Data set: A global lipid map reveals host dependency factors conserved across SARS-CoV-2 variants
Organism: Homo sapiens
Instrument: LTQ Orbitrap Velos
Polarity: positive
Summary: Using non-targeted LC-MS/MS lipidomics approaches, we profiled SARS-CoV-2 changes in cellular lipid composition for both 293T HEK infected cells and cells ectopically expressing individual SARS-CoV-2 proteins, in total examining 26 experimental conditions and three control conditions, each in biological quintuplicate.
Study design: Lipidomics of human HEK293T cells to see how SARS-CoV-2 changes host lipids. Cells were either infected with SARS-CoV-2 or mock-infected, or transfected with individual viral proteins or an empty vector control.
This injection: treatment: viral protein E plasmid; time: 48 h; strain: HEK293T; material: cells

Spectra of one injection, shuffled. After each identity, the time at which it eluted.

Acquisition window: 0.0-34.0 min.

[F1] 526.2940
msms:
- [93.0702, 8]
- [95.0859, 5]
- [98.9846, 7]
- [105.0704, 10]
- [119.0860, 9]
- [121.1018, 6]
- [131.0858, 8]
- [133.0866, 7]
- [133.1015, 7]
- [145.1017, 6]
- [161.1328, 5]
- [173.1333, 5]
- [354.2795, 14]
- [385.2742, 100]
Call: [M+H]+ of LPE 22:6, C27H44NO7P (rule-based lipid annotation). Retention time: 6.9 min.

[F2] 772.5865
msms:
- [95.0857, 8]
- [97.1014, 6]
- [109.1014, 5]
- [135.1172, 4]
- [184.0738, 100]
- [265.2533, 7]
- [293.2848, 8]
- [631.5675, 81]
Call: Composition C43H83NO8P+; not identified further. Likely class: Glycerophospholipids. (p = 1.00). Retention time: 22.4 min.

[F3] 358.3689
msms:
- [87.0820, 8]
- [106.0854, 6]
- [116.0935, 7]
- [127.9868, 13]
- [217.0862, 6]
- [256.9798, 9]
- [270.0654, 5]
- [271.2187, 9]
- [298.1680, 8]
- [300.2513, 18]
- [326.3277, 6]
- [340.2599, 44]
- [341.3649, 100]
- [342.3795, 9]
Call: Composition C22H48NO2+; not identified further. (p = 0.93). Retention time: 2.2 min.

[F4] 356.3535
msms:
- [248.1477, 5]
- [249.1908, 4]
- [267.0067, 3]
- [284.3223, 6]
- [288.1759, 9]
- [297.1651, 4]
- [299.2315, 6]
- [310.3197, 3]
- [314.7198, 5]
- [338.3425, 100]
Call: Composition C22H46NO2+; not identified further. (p = 0.92). Retention time: 11.6 min.

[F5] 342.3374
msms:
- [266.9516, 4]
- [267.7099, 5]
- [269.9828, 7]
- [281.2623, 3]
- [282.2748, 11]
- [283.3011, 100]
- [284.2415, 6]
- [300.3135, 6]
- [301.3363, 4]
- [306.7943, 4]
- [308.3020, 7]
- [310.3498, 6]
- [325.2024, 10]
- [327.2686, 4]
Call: Composition C21H44NO2+; not identified further. (p = 0.97). Retention time: 8.9 min.

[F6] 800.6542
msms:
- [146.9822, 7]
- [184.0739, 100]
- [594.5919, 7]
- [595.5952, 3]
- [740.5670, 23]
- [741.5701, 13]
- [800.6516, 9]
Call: Lipid PC O-38:2 (C46H90NO7P, [M+H]+); chains and positions are not fixed. (p = 0.97). Retention time: 24.0 min.

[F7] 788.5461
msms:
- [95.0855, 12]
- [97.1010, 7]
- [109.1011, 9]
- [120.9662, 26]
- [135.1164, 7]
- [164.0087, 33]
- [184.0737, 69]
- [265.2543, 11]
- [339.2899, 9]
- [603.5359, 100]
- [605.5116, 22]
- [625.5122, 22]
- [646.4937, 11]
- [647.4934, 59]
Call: C42H79NO10P+; most likely C42H78NO10P as [M+H]+. No structure assigned. (p = 0.96). Retention time: 18.2 min.

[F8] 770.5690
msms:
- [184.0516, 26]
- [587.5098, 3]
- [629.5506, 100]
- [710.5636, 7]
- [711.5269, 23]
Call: Fragments are those of a phosphatidylethanolamine. Mass fits PE 38:3, C43H80NO8P, as [M+H]+. Retention time: 21.4 min.
